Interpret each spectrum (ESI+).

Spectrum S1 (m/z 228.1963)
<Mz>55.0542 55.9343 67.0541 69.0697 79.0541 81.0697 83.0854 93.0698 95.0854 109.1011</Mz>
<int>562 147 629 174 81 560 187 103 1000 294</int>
<annotation>"C4H7+ (C9H19NO2 lost)" "" "C5H7+ (C8H19NO2 lost)" "C5H9+ (C8H17NO2 lost)" "C6H7+ (C7H19NO2 lost)" "C6H9+ (C7H17NO2 lost)" "C6H11+ (C7H15NO2 lost)" "C7H9+ (C6H17NO2 lost)" "C7H11+ (C6H15NO2 lost)" "C8H13+ (C5H13NO2 lost)"</annotation>
ID: The ion is C13H26NO2+. Estimated probability 1.00. RT 507 s.

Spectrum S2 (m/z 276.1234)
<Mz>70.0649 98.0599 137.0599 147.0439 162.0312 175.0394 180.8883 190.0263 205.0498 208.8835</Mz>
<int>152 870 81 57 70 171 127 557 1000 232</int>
<annotation>"C4H8N+" "C5H8NO+ (C10H10O3 lost)" "C8H9O2+ (C7H9NO2 lost)" "C9H7O2+ (C6H11NO2 lost)" "" "C10H7O3+ (C5H11NO lost)" "" "C10H6O4+•" "C11H9O4+ (C4H9N lost)" ""</annotation>
ID: Ion C15H18NO4+, likely [M+H]+ of C15H17NO4; structure open. Estimated probability 0.97. RT 454 s.
Structure candidates for C15H17NO4 [M+H]+, most likely first: COc1cc2c(cc1C=CC(=O)N1CCCC1)OCO2 0.49; COc1cc(C=CC(=O)N2CCCC2)cc2c1OCO2 0.05; not listed 0.46

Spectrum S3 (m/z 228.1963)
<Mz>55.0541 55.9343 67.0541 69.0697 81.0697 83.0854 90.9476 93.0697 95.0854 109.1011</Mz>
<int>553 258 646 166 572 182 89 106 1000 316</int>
<annotation>"C4H7+ (C9H19NO2 lost)" "" "C5H7+ (C8H19NO2 lost)" "C5H9+ (C8H17NO2 lost)" "C6H9+ (C7H17NO2 lost)" "C6H11+ (C7H15NO2 lost)" "" "C7H9+ (C6H17NO2 lost)" "C7H11+ (C6H15NO2 lost)" "C8H13+ (C5H13NO2 lost)"</annotation>
ID: The ion is C13H26NO2+. Estimated probability 1.00. RT 501 s.

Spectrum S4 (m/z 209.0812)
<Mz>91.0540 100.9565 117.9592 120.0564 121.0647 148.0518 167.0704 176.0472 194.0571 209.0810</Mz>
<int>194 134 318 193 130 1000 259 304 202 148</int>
<annotation>"C7H7+ (C4H6O4 lost)" "" "" "C8H8O+•" "C8H9O+ (C3H4O3 lost)" "C9H8O2+•" "C9H11O3+ (C2H2O lost)" "C10H8O3+•" "C10H10O4+•" "C11H13O4+ (precursor)"</annotation>
ID: Ion C11H13O4+, likely [M+H]+ of C11H12O4; structure open. Estimated probability 0.92. RT 452 s.

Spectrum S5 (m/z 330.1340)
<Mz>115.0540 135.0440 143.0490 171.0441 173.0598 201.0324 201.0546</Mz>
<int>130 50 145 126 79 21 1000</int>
<annotation>"C9H7+" "C8H7O2+ (C10H13NO3 lost)" "C10H7O+ (C8H13NO4 lost)" "C11H7O2+ (C7H13NO3 lost)" "C11H9O2+ (C7H11NO3 lost)" "" "C12H9O3+ (C6H11NO2 lost)"</annotation>
ID: The ion is C18H20NO5+. Estimated probability 1.00. RT 508 s.

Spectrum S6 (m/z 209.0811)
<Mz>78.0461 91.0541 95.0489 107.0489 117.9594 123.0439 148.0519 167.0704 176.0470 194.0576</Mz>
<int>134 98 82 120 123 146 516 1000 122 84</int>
<annotation>"C6H6+•" "C7H7+ (C4H6O4 lost)" "C6H7O+ (C5H6O3 lost)" "C7H7O+ (C4H6O3 lost)" "" "C7H7O2+ (C4H6O2 lost)" "C9H8O2+•" "C9H11O3+ (C2H2O lost)" "C10H8O3+•" ""</annotation>
ID: The ion is C11H13O4+. Class: Indanes. Estimated probability 1.00. RT 443 s.

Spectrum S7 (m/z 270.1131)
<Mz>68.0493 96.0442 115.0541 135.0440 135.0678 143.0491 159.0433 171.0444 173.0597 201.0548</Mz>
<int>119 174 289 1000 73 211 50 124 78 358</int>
<annotation>"C4H6N+" "C5H6NO+ (C11H10O2 lost)" "C9H7+ (C7H9NO3 lost)" "C8H7O2+ (C8H9NO lost)" "" "C10H7O+ (C6H9NO2 lost)" "C10H7O2+ (C6H9NO lost)" "C11H7O2+ (C5H9NO lost)" "C11H9O2+ (C5H7NO lost)" "C12H9O3+ (C4H7N lost)"</annotation>
ID: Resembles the [M+H]+ spectrum of Piperine (O=C(C=CC=Cc1ccc2c(c1)OCO2)N1CCCCC1, m/z 286.1438); the precursor differs by -CH4. So [M+H]+ of C16H15NO3. The scaffold is a hypothesis. RT 543 s.

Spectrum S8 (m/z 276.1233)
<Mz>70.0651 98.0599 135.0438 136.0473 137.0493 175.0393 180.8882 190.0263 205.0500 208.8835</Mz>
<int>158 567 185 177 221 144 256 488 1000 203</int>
<annotation>"C4H8N+" "C5H8NO+ (C10H10O3 lost)" "C8H7O2+ (C7H11NO2 lost)" "" "" "C10H7O3+ (C5H11NO lost)" "" "C10H6O4+•" "C11H9O4+ (C4H9N lost)" ""</annotation>
ID: Ion C15H18NO4+, likely [M+H]+ of C15H17NO4; structure open. Estimated probability 0.96. RT 512 s.
Structure candidates for C15H17NO4 [M+H]+, most likely first: COc1cc2c(cc1C=CC(=O)N1CCCC1)OCO2 0.19; COc1cc(C=CC(=O)N2CCCC2)cc2c1OCO2 0.05; not listed 0.76

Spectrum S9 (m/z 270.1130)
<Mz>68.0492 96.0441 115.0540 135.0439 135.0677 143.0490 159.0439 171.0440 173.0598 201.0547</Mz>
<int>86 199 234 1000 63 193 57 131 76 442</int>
<annotation>"C4H6N+" "C5H6NO+ (C11H10O2 lost)" "C9H7+ (C7H9NO3 lost)" "C8H7O2+ (C8H9NO lost)" "" "C10H7O+ (C6H9NO2 lost)" "C10H7O2+ (C6H9NO lost)" "C11H7O2+ (C5H9NO lost)" "C11H9O2+ (C5H7NO lost)" "C12H9O3+ (C4H7N lost)"</annotation>
ID: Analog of Piperine (O=C(C=CC=Cc1ccc2c(c1)OCO2)N1CCCCC1); mass difference -16.0313, -CH4. That gives C16H15NO3 ([M+H]+). RT 530 s.

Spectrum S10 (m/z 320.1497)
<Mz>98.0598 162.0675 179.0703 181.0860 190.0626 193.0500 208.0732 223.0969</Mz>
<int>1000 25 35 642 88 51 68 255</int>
<annotation>"C5H8NO+" "" "" "C10H13O3+ (C7H9NO2 lost)" "" "C10H9O4+ (C7H13NO lost)" "" "C12H15O4+ (C5H7NO lost)"</annotation>
ID: Ion C17H22NO5+, likely [M+H]+ of C17H21NO5; structure open. Class: Phenol ethers. Estimated probability 0.99. RT 481 s.
Structure candidates for C17H21NO5 [M+H]+, most likely first: Dihydropiplartine, COc1cc(CCC(=O)N2CCC=CC2=O)cc(OC)c1OC 0.22; COc1cc(CCC(=O)N2C=CC(=O)CC2)cc(OC)c1OC 0.08; not listed 0.70

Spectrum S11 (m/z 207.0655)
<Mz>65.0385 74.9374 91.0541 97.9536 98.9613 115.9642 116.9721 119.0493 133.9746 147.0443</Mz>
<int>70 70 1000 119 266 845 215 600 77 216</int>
<annotation>"C5H5+ (C6H6O4 lost)" "" "C7H7+ (C4H4O4 lost)" "" "" "" "" "C8H7O+ (C3H4O3 lost)" "" "C9H7O2+ (C2H4O2 lost)"</annotation>
ID: The ion is C11H11O4+. Estimated probability 1.00. RT 519 s.
Structure candidates, most likely first: Sinapic acid, COc1cc(C=CC(=O)O)cc(OC)c1O as [M+H-H2O]+ 0.30; 3-(4-hydroxy-3,5-dimethoxyphenyl)prop-2-ynal, COc1cc(C#CC=O)cc(OC)c1O as [M+H]+ 0.06; not listed 0.64

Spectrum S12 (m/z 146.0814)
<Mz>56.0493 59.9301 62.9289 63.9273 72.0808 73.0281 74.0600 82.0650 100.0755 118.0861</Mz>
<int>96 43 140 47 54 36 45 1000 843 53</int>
<annotation>"C3H6N+ (C3H6O3 lost)" "" "" "" "C4H10N+ (C2H2O3 lost)" "" "C3H8NO+ (C3H4O2 lost)" "C5H8N+ (CH2O2 + H2O lost)" "C5H10NO+ (CH2O2 lost)" "C5H12NO2+ (CO lost)"</annotation>
ID: Ion C6H12NO3+, likely [M+H]+ of C6H11NO3; structure open. Class: Carboxylic acids and derivatives. Estimated probability 0.99. RT 490 s.
Structure candidates for C6H11NO3 [M+H]+, most likely first: CN1CC(O)CC1C(=O)O 0.37; O=C(O)C1CCC(O)CN1 0.07; (4-hydroxy-1-methylpyrrolidin-2-yl) formate, CN1CC(O)CC1OC=O 0.04; not listed 0.52

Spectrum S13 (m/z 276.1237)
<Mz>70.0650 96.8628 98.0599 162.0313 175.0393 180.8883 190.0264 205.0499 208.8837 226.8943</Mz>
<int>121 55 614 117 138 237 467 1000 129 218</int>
<annotation>"C4H8N+" "" "C5H8NO+ (C10H10O3 lost)" "C9H6O3+•" "C10H7O3+ (C5H11NO lost)" "" "C10H6O4+•" "C11H9O4+ (C4H9N lost)" "" ""</annotation>
ID: Ion C15H18NO4+, likely [M+H]+ of C15H17NO4; structure open. Estimated probability 0.98. RT 487 s.
Structure candidates for C15H17NO4 [M+H]+, most likely first: COc1cc2c(cc1C=CC(=O)N1CCCC1)OCO2 0.20; COc1cc(C=CC(=O)N2CCCC2)cc2c1OCO2 0.05; not listed 0.75

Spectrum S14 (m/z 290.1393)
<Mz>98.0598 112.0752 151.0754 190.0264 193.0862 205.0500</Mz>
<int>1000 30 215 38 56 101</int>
<annotation>"C5H8NO+ (C11H12O3 lost)" "" "C9H11O2+ (C7H9NO2 lost)" "" "C11H13O3+ (C5H7NO lost)" "C11H9O4+ (C5H11N lost)"</annotation>
ID: Ion C16H20NO4+, likely [M+H]+ of C16H19NO4; structure open. Estimated probability 0.78. RT 487 s.
Structure candidates for C16H19NO4 [M+H]+, most likely first: COc1ccc(CCC(=O)N2CCC=CC2=O)cc1OC 0.16; COc1cc(C=CC(O)N2CCC=CC2=O)cc(OC)c1 0.04; not listed 0.80

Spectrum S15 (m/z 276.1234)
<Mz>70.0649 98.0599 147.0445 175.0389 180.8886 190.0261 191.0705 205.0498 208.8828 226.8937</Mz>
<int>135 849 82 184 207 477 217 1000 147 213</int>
<annotation>"C4H8N+" "C5H8NO+ (C10H10O3 lost)" "C9H7O2+ (C6H11NO2 lost)" "C10H7O3+ (C5H11NO lost)" "" "C10H6O4+•" "C11H11O3+ (C4H7NO lost)" "C11H9O4+ (C4H9N lost)" "" ""</annotation>
ID: Ion C15H18NO4+, likely [M+H]+ of C15H17NO4; structure open. Estimated probability 0.97. RT 461 s.
Structure candidates for C15H17NO4 [M+H]+, most likely first: COc1cc2c(cc1C=CC(=O)N1CCCC1)OCO2 0.49; COc1cc(C=CC(=O)N2CCCC2)cc2c1OCO2 0.05; not listed 0.46

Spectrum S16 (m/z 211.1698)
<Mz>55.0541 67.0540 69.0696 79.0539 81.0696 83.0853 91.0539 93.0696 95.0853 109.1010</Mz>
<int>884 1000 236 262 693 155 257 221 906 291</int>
<annotation>"C4H7+ (C9H16O2 lost)" "C5H7+ (C8H16O2 lost)" "C5H9+ (C8H14O2 lost)" "C6H7+ (C7H16O2 lost)" "C6H9+ (C7H14O2 lost)" "C6H11+ (C7H12O2 lost)" "C7H7+ (C6H16O2 lost)" "C7H9+ (C6H14O2 lost)" "C7H11+ (C6H12O2 lost)" "C8H13+ (C5H10O2 lost)"</annotation>
ID: The ion is C13H23O2+. Estimated probability 1.00. RT 502 s.

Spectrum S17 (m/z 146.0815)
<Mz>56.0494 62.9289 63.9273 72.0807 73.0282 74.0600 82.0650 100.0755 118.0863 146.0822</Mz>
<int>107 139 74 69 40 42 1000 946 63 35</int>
<annotation>"C3H6N+ (C3H6O3 lost)" "" "" "C4H10N+ (C2H2O3 lost)" "" "C3H8NO+ (C3H4O2 lost)" "C5H8N+ (CH2O2 + H2O lost)" "C5H10NO+ (CH2O2 lost)" "C5H12NO2+ (CO lost)" "C6H12NO3+ (precursor)"</annotation>
ID: Ion C6H12NO3+, likely [M+H]+ of C6H11NO3; structure open. Estimated probability 0.99. RT 469 s.
Structure candidates for C6H11NO3 [M+H]+, most likely first: CN1CC(O)CC1C(=O)O 0.37; O=C(O)C1CCC(O)CN1 0.07; (4-hydroxy-1-methylpyrrolidin-2-yl) formate, CN1CC(O)CC1OC=O 0.04; not listed 0.52

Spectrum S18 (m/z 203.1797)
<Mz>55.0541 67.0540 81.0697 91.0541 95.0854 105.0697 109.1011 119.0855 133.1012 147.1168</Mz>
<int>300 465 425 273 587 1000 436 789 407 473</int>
<annotation>"C4H7+ (C11H16 lost)" "C5H7+ (C10H16 lost)" "C6H9+ (C9H14 lost)" "C7H7+ (C8H16 lost)" "C7H11+ (C8H12 lost)" "C8H9+ (C7H14 lost)" "C8H13+ (C7H10 lost)" "C9H11+ (C6H12 lost)" "C10H13+ (C5H10 lost)" "C11H15+ (C4H8 lost)"</annotation>
ID: The ion is C15H23+. Estimated probability 1.00. RT 518 s.

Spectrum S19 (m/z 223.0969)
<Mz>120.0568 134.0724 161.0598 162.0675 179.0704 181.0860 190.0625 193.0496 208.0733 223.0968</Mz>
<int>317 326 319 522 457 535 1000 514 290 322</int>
<annotation>"C8H8O+•" "C9H10O+•" "C10H9O2+ (C2H6O2 lost)" "C10H10O2+•" "C10H11O3+ (C2H4O lost)" "C10H13O3+ (C2H2O lost)" "C11H10O3+•" "C10H9O4+ (C2H6 lost)" "C11H12O4+•" "C12H15O4+ (precursor)"</annotation>
ID: The ion is C12H15O4+. Estimated probability 1.00. RT 481 s.

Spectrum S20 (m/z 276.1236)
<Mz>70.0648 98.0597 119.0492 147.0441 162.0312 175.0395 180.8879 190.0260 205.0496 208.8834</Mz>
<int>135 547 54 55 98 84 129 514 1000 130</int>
<annotation>"C4H8N+" "C5H8NO+ (C10H10O3 lost)" "C8H7O+ (C7H11NO3 lost)" "C9H7O2+ (C6H11NO2 lost)" "" "C10H7O3+ (C5H11NO lost)" "" "C10H6O4+•" "C11H9O4+ (C4H9N lost)" ""</annotation>
ID: Ion C15H18NO4+, likely [M+H]+ of C15H17NO4; structure open. Estimated probability 0.98. RT 470 s.
Structure candidates for C15H17NO4 [M+H]+, most likely first: COc1cc2c(cc1C=CC(=O)N1CCCC1)OCO2 0.49; COc1cc(C=CC(=O)N2CCCC2)cc2c1OCO2 0.05; not listed 0.46

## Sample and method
Organism or sample type: Piper
Instrument: Orbitrap ID-X
Preparation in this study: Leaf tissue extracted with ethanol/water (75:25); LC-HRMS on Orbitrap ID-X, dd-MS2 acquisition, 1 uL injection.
Sample: extract: ethanol/water 75:25; method: LC-HRMS Orbitrap ID-X, dd-MS2, 1 uL injection; material: leaf
Project: Piper Plants LC-HRMS Screening
